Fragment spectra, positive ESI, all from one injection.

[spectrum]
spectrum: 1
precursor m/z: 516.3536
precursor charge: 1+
81.070 <10>[C6H9+] 95.086 <9>[C7H11+] 107.085 <8>[C8H11+] 108.048 <13> 109.101 <6>[C8H13+] 113.096 <11>[C7H13O+] 119.086 <8>[C9H11+] 121.101 <8>
126.092 <5> 133.101 <5> 145.101 <8>[C11H13+] 157.101 <12>[C12H13+] 159.117 <9>[C12H15+] 171.117 <7>[C13H15+] 180.102 <11>[C10H14NO2+] 181.104 <5>
183.118 <5>[C14H15+] 195.117 <5>[C15H15+] 197.132 <7>[C15H17+] 209.133 <6>[C16H17+] 211.149 <6>[C16H19+] 223.148 <9>[C17H19+] 251.179 <18>[C19H23+] 269.190 <9>[C19H25O+]
336.240 <5>[C16H34NO6+] 363.269 <12> 379.281 <6> 381.280 <16>[C26H37O2+] 391.197 <8> 399.289 <5>[C26H39O3+] 409.274 <74> 410.277 <27>
427.284 <100>[C27H39O4+ (H11NO4 lost)] 428.288 <31> 445.295 <49>[C27H41O5+ (H9NO3 lost)] 446.297 <14>
ID: Composition C27H50NO8+; not identified further. Likely class: Steroids and steroid derivatives. Observed at 177 s.

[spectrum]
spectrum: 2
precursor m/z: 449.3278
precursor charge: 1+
69.070 <17>[C5H9+] 81.070 <46>[C6H9+] 93.070 <24>[C7H9+] 95.086 <37>[C7H11+] 99.080 <24>[C6H11O+] 105.070 <20>[C8H9+] 107.086 <29>[C8H11+] 109.101 <70>[C8H13+]
119.086 <22>[C9H11+] 121.101 <21> 133.101 <19> 141.091 <19>[C8H13O2+] 145.101 <34>[C11H13+] 147.117 <19>[C11H15+] 157.101 <25>[C12H13+] 159.117 <34>[C12H15+]
169.101 <18>[C13H13+] 171.117 <20>[C13H15+] 173.132 <22>[C13H17+] 180.102 <18> 197.132 <20>[C15H17+] 199.148 <20>[C15H19+] 209.133 <19>[C16H17+] 211.148 <22>[C16H19+]
213.164 <18>[C16H21+] 223.149 <22>[C17H19+] 251.179 <32> 269.190 <27> 308.112 <23> 377.284 <63>[C27H37O+ (H8O4 lost)] 378.288 <20> 395.295 <100>[C27H39O2+ (3 H2O lost)]
396.298 <32> 413.306 <89>[C27H41O3+ (2 H2O lost)] 414.310 <29> 431.318 <31>[C27H43O4+ (H2O lost)]
ID: Composition C27H45O5+; not identified further. Observed at 172 s.

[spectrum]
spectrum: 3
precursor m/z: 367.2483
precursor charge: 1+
81.070 <14>[C6H9+] 93.070 <13>[C7H9+] 95.085 <18>[C7H11+] 105.070 <17>[C8H9+] 107.086 <19>[C8H11+] 109.101 <12>[C8H13+] 119.085 <14>[C9H11+] 121.101 <13>
131.085 <14>[C10H11+] 133.101 <14> 135.117 <11>[C10H15+] 145.101 <17>[C11H13+] 147.117 <32>[C11H15+] 149.132 <12>[C11H17+] 157.101 <14>[C12H13+] 159.117 <14>[C12H15+]
171.117 <12>[C13H15+] 173.132 <11>[C13H17+] 199.148 <9>[C15H19+] 251.180 <9>[C19H23+] 253.195 <15>[C19H25+] 267.174 <13>[C19H23O+] 273.184 <10>[C18H25O2+ (C3H10O3 lost)] 277.196 <10>[C21H25+ (H10O5 lost)]
285.184 <9>[C19H25O2+ (C2H10O3 lost)] 295.204 <18>[C21H27O+ (H8O4 lost)] 303.195 <12>[C19H27O3+ (C2H8O2 lost)] 313.179 <15> 313.215 <42>[C21H29O2+ (3 H2O lost)] 314.219 <10> 331.190 <9> 331.226 <100>[C21H31O3+ (2 H2O lost)]
332.230 <28> 349.200 <10> 349.237 <43>[C21H33O4+ (H2O lost)] 350.240 <12>
ID: Likely formula C21H34O5 ([M+H]+, ion C21H35O5+). Likely class: Steroids and steroid derivatives. Observed at 177 s.
Structure candidates for C21H34O5 [M+H]+, most likely first: Cortolone, CC12CCC(O)CC1CCC1C2C(=O)CC2(C)C1CCC2(O)C(O)CO, p=0.36 | CC12CC(=O)C3C(CCC4C(O)C(O)CCC43C)C1CCC2C(O)CO (in silico), p=0.03 | none of these, p=0.61

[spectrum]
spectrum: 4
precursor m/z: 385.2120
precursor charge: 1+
55.055 <2> 72.081 <51>[C4H10N+] 73.084 <2> 81.070 <2> 83.086 <2> 89.107 <1> 93.070 <2> 95.086 <2>
107.049 <3> 107.086 <2> 119.086 <2> 121.065 <13>[C8H9O+] 126.091 <6>[C7H12NO+] 131.086 <1> 133.101 <1> 140.068 <2>
145.101 <1> 147.080 <2> 149.060 <28>[C9H9O2+] 150.063 <2> 178.086 <1> 182.081 <2> 219.150 <5>[C13H19N2O+] 220.133 <100>[C13H18NO2+]
221.137 <14> 237.160 <73>[C13H21N2O2+] 238.163 <10> 260.129 <1> 275.164 <2> 285.185 <1> 287.199 <2> 291.158 <3>
315.195 <1> 340.174 <1> 367.204 <1> 385.214 <35>[precursor]
ID: Composition C22H29N2O4+; not identified further. Observed at 178 s.

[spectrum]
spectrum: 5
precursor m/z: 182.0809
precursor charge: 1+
57.070 <10>[C4H9+] 67.055 <1> 72.081 <94> 83.049 <1> 85.065 <2> 91.054 <2> 93.070 <2> 95.085 <2>
100.076 <11>[C5H10NO+ (C4H2O2 lost)] 109.101 <1> 113.964 <4> 119.085 <4> 131.974 <1> 136.076 <70>[C8H10NO+ (CH2O2 lost)] 137.079 <6> 137.095 <2>
140.070 <1> 141.958 <1> 156.138 <11> 164.071 <100>[C9H10NO2+ (H2O lost)] 165.074 <11> 182.081 <2>[precursor]
ID: Composition C9H12NO3+; not identified further. Observed at 172 s.

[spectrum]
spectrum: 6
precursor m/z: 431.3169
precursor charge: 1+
67.055 <17>[C5H7+] 69.070 <15>[C5H9+] 81.070 <52>[C6H9+] 83.086 <15>[C6H11+] 93.070 <21>[C7H9+] 95.085 <30>[C7H11+] 105.070 <14>[C8H9+] 107.086 <32>[C8H11+]
109.101 <69>[C8H13+] 119.085 <19>[C9H11+] 121.101 <21> 131.085 <16>[C10H11+] 133.101 <17> 145.101 <29>[C11H13+] 157.101 <33>[C12H13+] 159.117 <33>[C12H15+]
171.117 <18>[C13H15+] 183.117 <16>[C14H15+] 185.132 <15>[C14H17+] 195.117 <17>[C15H15+] 197.132 <19>[C15H17+] 209.133 <21>[C16H17+] 211.148 <16>[C16H19+] 213.164 <16>[C16H21+]
223.148 <20>[C17H19+] 237.163 <16>[C18H21+] 249.164 <14> 251.179 <46> 269.190 <26>[C19H25O+] 377.284 <73>[C27H37O+ (3 H2O lost)] 378.288 <21> 395.295 <100>[C27H39O2+ (2 H2O lost)]
396.298 <34> 413.305 <84>[C27H41O3+ (H2O lost)] 414.308 <26> 431.316 <48>[precursor]
ID: Composition C27H43O4+; not identified further. Likely class: Steroids and steroid derivatives. Observed at 171 s.

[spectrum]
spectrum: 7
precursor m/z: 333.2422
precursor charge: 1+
81.070 <41>[C6H9+] 91.054 <11>[C7H7+] 93.070 <18>[C7H9+] 95.086 <26>[C7H11+] 105.070 <26>[C8H9+] 107.086 <32>[C8H11+] 109.101 <27>[C8H13+] 119.086 <22>[C9H11+]
121.101 <21> 131.085 <20>[C10H11+] 133.101 <19> 135.117 <16>[C10H15+] 145.101 <20>[C11H13+] 147.117 <100>[C11H15+] 149.060 <16>[C9H9O2+] 149.096 <12>[C10H13O+]
157.101 <13>[C12H13+] 159.117 <24>[C12H15+] 161.133 <14>[C12H17+] 173.133 <15>[C13H17+] 209.105 <19> 210.113 <15> 241.097 <30> 251.180 <12>[C19H23+ (C2H10O3 lost)]
255.211 <32>[C19H27+ (C2H6O3 lost)] 269.189 <24>[C19H25O+ (C2H8O2 lost)] 279.210 <13>[C21H27+ (3 H2O lost)] 283.107 <31> 287.200 <18>[C19H27O2+ (C2H6O lost)] 297.221 <32>[C21H29O+ (2 H2O lost)] 301.118 <15> 301.154 <12>
315.195 <19> 315.232 <85>[C21H31O2+ (H2O lost)] 316.235 <20> 333.242 <37>[precursor]
ID: Composition C21H33O3+; not identified further. Observed at 180 s.

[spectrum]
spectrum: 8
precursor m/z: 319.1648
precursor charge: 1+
106.065 <2> 108.081 <1> 124.076 <4>[C7H10NO+] 126.091 <2> 132.081 <2> 134.060 <2> 135.068 <2> 136.076 <2>
138.091 <2> 148.076 <87>[C9H10NO+] 149.079 <9> 150.092 <1> 166.086 <100>[C9H12NO2+] 167.090 <10> 176.071 <5>[C10H10NO2+] 177.077 <1>
178.086 <2> 194.081 <53>[C10H12NO3+] 195.085 <6> 231.149 <4> 259.144 <4> 273.159 <28>[C16H21N2O2+ (CH2O2 lost)] 274.163 <6> 283.144 <2>
291.170 <3> 301.154 <16>[C17H21N2O3+ (H2O lost)] 302.158 <4> 319.165 <4>[precursor]
ID: Composition C17H23N2O4+; not identified further. Observed at 178 s.

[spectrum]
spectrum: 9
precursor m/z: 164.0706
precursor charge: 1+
67.055 <1> 91.054 <6>[C7H7+ (C2H3NO2 lost)] 93.070 <3> 95.049 <1> 105.070 <2> 108.081 <1> 109.101 <1> 119.086 <19>
126.055 <1> 136.076 <100>[C8H10NO+ (CO lost)] 137.079 <9> 137.096 <7> 139.982 <2> 140.071 <3> 147.044 <1> 147.080 <5>
164.071 <32>[precursor]
ID: Composition C9H10NO2+; not identified further. Observed at 173 s.
Structure candidates for C9H11NO3 [M+H-H2O]+, most likely first: Tyrosine, NC(Cc1ccc(O)cc1)C(=O)O, p=0.15 | 2-(2-imino-6-oxocyclohexylidene)propanoic acid, CC(C(=O)O)=C1C(=N)CCCC1=O, p=0.05 | CC(=O)c1c(CO)cnc(C)c1O, p=0.04 | 3-Hydroxyphenylalanine, NC(Cc1cccc(O)c1)C(=O)O, p=0.03 | none of these, p=0.73

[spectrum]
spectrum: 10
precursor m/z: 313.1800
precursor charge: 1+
55.055 <9>[C4H7+] 69.070 <7>[C5H9+] 81.070 <11>[C6H9+] 83.086 <15>[C6H11+] 93.070 <10>[C7H9+] 95.086 <10>[C7H11+] 105.070 <9>[C8H9+] 107.086 <11>[C8H11+]
109.101 <9>[C8H13+] 111.044 <8>[C6H7O2+] 119.086 <10>[C9H11+] 121.101 <6> 126.091 <32> 131.085 <10>[C10H11+] 133.101 <8> 143.086 <8>[C11H11+]
145.101 <12>[C11H13+] 157.101 <9>[C12H13+] 159.117 <6>[C12H15+] 171.117 <13>[C13H15+] 183.117 <8>[C14H15+] 185.132 <7>[C14H17+] 186.104 <26>[C13H14O+•] 189.128 <21>[C13H17O+]
199.112 <8>[C14H15O+] 207.117 <12>[C16H15+] 209.133 <12>[C16H17+] 221.133 <13>[C17H17+ (C3H8O3 lost)] 249.164 <60>[C19H21+ (CH2O2 + H2O lost)] 250.167 <14> 259.133 <100>[C16H19O3+ (C4H6 lost)] 260.136 <22>
267.174 <45>[C19H23O+ (CH2O2 lost)] 268.178 <11> 295.168 <21>[C20H23O2+ (H2O lost)] 313.179 <48>[precursor]
ID: Composition C20H25O3+; not identified further. Observed at 177 s.

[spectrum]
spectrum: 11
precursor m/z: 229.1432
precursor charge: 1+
67.055 <6>[C5H7+] 69.070 <5>[C5H9+] 79.054 <3>[C6H7+] 81.070 <25>[C6H9+] 83.049 <3>[C5H7O+] 83.086 <6>[C6H11+] 91.054 <10>[C7H7+] 93.070 <4>[C7H9+]
95.049 <3>[C6H7O+] 95.086 <3>[C7H11+] 97.065 <7>[C6H9O+] 99.080 <2>[C6H11O+] 105.070 <16>[C8H9+] 107.085 <7>[C8H11+] 109.065 <4>[C7H9O+] 113.060 <2>[C6H9O2+]
119.085 <14>[C9H11+] 121.101 <12> 123.117 <21>[C9H15+] 126.091 <4> 129.070 <3>[C10H9+] 133.101 <6> 147.117 <98>[C11H15+ (CH6O4 lost)] 148.120 <13>
157.101 <16>[C12H13+ (H8O4 lost)] 158.105 <2> 165.127 <47>[C11H17O+ (CH2O2 + H2O lost)] 166.131 <6> 175.112 <24>[C12H15O+ (3 H2O lost)] 176.115 <3> 183.138 <3>[C11H19O2+ (CH2O2 lost)] 193.122 <11>[C12H17O2+ (2 H2O lost)]
194.116 <5> 207.083 <3> 211.133 <8> 229.143 <100>[precursor]
ID: [M+H]+ of C12H20O4. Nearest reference: FA 12:2;O2; the fit is partial. Observed at 170 s.

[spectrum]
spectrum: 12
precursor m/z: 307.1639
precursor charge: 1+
67.055 <4> 95.086 <9>[C7H11+] 96.081 <11>[C6H10N+] 97.065 <24>[C6H9O+] 108.044 <18>[C6H6NO+] 122.060 <51>[C7H8NO+] 123.063 <4> 124.076 <7>[C7H10NO+]
126.091 <5>[C7H12NO+] 136.076 <7>[C8H10NO+] 138.091 <70>[C8H12NO+] 139.095 <7> 140.107 <24>[C8H14NO+] 150.055 <87>[C8H8NO2+] 151.058 <7> 152.071 <12>[C8H10NO2+]
160.076 <4>[C10H10NO+] 164.071 <34>[C9H10NO2+] 165.075 <4> 180.102 <9>[C10H14NO2+] 181.105 <11> 202.122 <7>[C13H16NO+] 216.102 <6>[C13H14NO2+ (C3H9NO2 lost)] 216.138 <4>[C14H18NO+ (C2H5NO3 lost)]
230.118 <18>[C14H16NO2+ (C2H7NO2 lost)] 244.097 <4>[C14H14NO3+ (C2H9NO lost)] 244.133 <22>[C15H18NO2+ (CH5NO2 lost)] 245.137 <5> 262.142 <4> 272.128 <52>[C16H18NO3+ (H2O + NH3 lost)] 273.131 <10> 289.154 <100>[C16H21N2O3+ (H2O lost)]
290.138 <26>[C16H20NO4+ (NH3 lost)] 290.162 <10> 291.141 <7> 307.164 <25>[precursor]
ID: Composition C16H23N2O4+; not identified further. Observed at 178 s.

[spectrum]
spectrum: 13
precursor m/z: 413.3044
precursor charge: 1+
67.055 <19>[C5H7+] 69.070 <14>[C5H9+] 81.070 <57>[C6H9+] 83.086 <15>[C6H11+] 93.070 <21>[C7H9+] 95.086 <30>[C7H11+] 105.070 <21>[C8H9+] 107.086 <30>[C8H11+]
109.101 <82>[C8H13+] 119.085 <18>[C9H11+] 121.101 <17> 131.086 <14>[C10H11+] 133.101 <17> 143.085 <14>[C11H11+] 145.101 <34>[C11H13+] 147.117 <15>[C11H15+]
155.086 <14>[C12H11+] 157.101 <33>[C12H13+] 159.117 <23>[C12H15+] 171.117 <18>[C13H15+] 182.118 <28> 183.117 <18>[C14H15+] 195.117 <18>[C15H15+] 197.132 <18>[C15H17+]
209.132 <19>[C16H17+] 211.148 <17>[C16H19+] 223.149 <19>[C17H19+] 249.164 <14> 251.179 <40>[C19H23+] 269.190 <22>[C19H25O+] 307.201 <20> 377.284 <68>[C27H37O+ (2 H2O lost)]
378.288 <25> 395.295 <100>[C27H39O2+ (H2O lost)] 396.298 <32> 413.305 <93>[precursor]
ID: Composition C27H41O3+; not identified further. Observed at 172 s.

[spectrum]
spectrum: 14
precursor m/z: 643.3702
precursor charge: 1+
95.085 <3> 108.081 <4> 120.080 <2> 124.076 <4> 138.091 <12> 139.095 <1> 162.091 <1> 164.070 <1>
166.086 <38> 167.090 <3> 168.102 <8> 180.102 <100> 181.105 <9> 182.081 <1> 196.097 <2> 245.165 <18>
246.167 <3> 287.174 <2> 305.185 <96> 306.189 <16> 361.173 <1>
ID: No confident match or formula. Observed at 173 s.

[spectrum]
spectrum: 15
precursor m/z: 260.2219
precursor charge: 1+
55.055 <8>[C4H7+] 69.070 <12>[C5H9+] 81.070 <14>[C6H9+] 83.086 <10>[C6H11+] 93.070 <8>[C7H9+] 95.086 <19>[C7H11+] 97.101 <10>[C7H13+] 105.070 <6>[C8H9+]
107.086 <10>[C8H11+] 109.101 <13>[C8H13+] 119.085 <10>[C9H11+] 121.101 <10> 123.117 <7>[C9H15+] 131.085 <6>[C10H11+] 133.101 <11> 135.116 <6>[C10H15+]
136.076 <10> 144.045 <7> 147.080 <7> 147.117 <8>[C11H15+] 159.117 <9> 186.104 <44> 187.108 <11> 189.164 <6>[C14H21+ (H9NO3 lost)]
199.112 <13> 213.127 <14> 215.144 <12> 215.180 <22> 223.113 <5> 224.201 <71>[C14H26NO+ (2 H2O lost)] 225.205 <12> 241.122 <18>
242.125 <8> 242.211 <100>[C14H28NO2+ (H2O lost)] 243.215 <21> 260.222 <63>[precursor]
ID: Likely formula C14H29NO3 ([M+H]+, ion C14H30NO3+). Likely class: Fatty Acyls. Observed at 180 s.

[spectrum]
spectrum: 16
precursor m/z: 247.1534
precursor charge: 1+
67.055 <4>[C5H7+] 69.070 <4>[C5H9+] 79.054 <3> 81.070 <14>[C6H9+] 83.086 <2> 91.054 <7>[C7H7+] 93.070 <4> 95.049 <2>
95.085 <3> 97.065 <5>[C6H9O+] 99.080 <2> 105.070 <10>[C8H9+] 107.085 <6>[C8H11+] 109.065 <3> 119.085 <11>[C9H11+] 121.101 <9>
123.117 <14>[C9H15+] 124.087 <6> 131.085 <2> 133.101 <5> 147.117 <73>[C11H15+] 148.120 <10> 149.096 <2> 157.101 <13>[C12H13+ (H10O5 lost)]
158.104 <2> 165.127 <37>[C11H17O+ (CH6O4 lost)] 166.131 <4> 175.112 <20>[C12H15O+ (H8O4 lost)] 176.115 <3> 183.138 <2> 193.122 <16>[C12H17O2+ (3 H2O lost)] 194.126 <2>
211.133 <10>[C12H19O3+ (2 H2O lost)] 212.136 <2> 229.143 <100>[C12H21O4+ (H2O lost)] 230.147 <16>
ID: Likely formula C12H22O5 ([M+H]+, ion C12H23O5+). Observed at 171 s.
Structure candidates for C12H22O5 [M+H]+, most likely first: 3-hydroxydodecanedioic acid, O=C(O)CCCCCCCCC(O)CC(=O)O, p=0.43 | 6-hydroxydodecanedioic acid, O=C(O)CCCCCC(O)CCCCC(=O)O, p=0.08 | 5-hydroxydodecanedioic acid, O=C(O)CCCCCCC(O)CCCC(=O)O, p=0.05 | none of these, p=0.44

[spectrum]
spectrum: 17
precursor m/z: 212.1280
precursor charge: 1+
55.055 <28>[C4H7+] 56.058 <1> 67.055 <1> 69.070 <3> 81.070 <2> 83.086 <60>[C6H11+] 84.089 <4> 93.070 <2>
95.086 <1> 97.065 <3> 97.101 <7>[C7H13+] 98.060 <6>[C5H8NO+] 105.033 <2> 107.085 <2> 121.101 <2> 124.076 <2>
124.112 <8>[C8H14N+ (C3H4O3 lost)] 125.060 <2> 125.096 <3> 126.091 <100>[C7H12NO+ (C4H6O2 lost)] 127.095 <9> 138.128 <11>[C9H16N+ (C2H2O3 lost)] 139.112 <1> 139.131 <1>
149.060 <4> 149.096 <2> 152.107 <7>[C9H14NO+ (C2H4O2 lost)] 162.091 <1> 166.123 <17>[C10H16NO+ (CH2O2 lost)] 167.126 <2> 181.075 <2> 190.081 <2>
194.117 <42>[C11H16NO2+ (H2O lost)] 195.121 <6> 195.138 <1> 212.128 <53>[precursor]
ID: Composition C11H18NO3+; not identified further. Observed at 174 s.

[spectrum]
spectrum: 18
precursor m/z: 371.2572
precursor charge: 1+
55.055 <22>[C4H7+] 81.070 <33>[C6H9+] 83.086 <23>[C6H11+] 93.070 <25>[C7H9+] 95.085 <34>[C7H11+] 101.060 <17>[C5H9O2+] 105.070 <21>[C8H9+] 107.085 <31>[C8H11+]
109.101 <17>[C8H13+] 119.086 <26>[C9H11+] 121.101 <26> 123.080 <15>[C8H11O+] 124.076 <25> 126.091 <62> 131.085 <25>[C10H11+] 133.101 <26>
135.117 <16>[C10H15+] 143.086 <16>[C11H11+] 145.101 <38>[C11H13+] 147.117 <25>[C11H15+] 157.101 <38>[C12H13+] 159.117 <42>[C12H15+] 169.100 <15>[C13H13+] 171.117 <19>[C13H15+]
173.132 <19>[C13H17+] 197.133 <22>[C15H17+] 205.122 <16>[C13H17O2+] 210.113 <22> 211.148 <33>[C16H19+] 213.095 <15> 253.193 <16> 335.237 <26>[C24H31O+ (2 H2O lost)]
353.174 <50> 353.248 <100>[C24H33O2+ (H2O lost)] 354.184 <20> 354.252 <25>
ID: Composition C24H35O3+; not identified further. Observed at 175 s.

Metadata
Sample origin: Rattus norvegicus
MS platform: Q Exactive
Study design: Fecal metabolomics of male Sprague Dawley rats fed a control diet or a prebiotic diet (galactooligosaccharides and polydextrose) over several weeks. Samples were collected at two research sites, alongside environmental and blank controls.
Sample: material: feces
Project: ONR RatStudy
Keywords: Sleep Deprivation
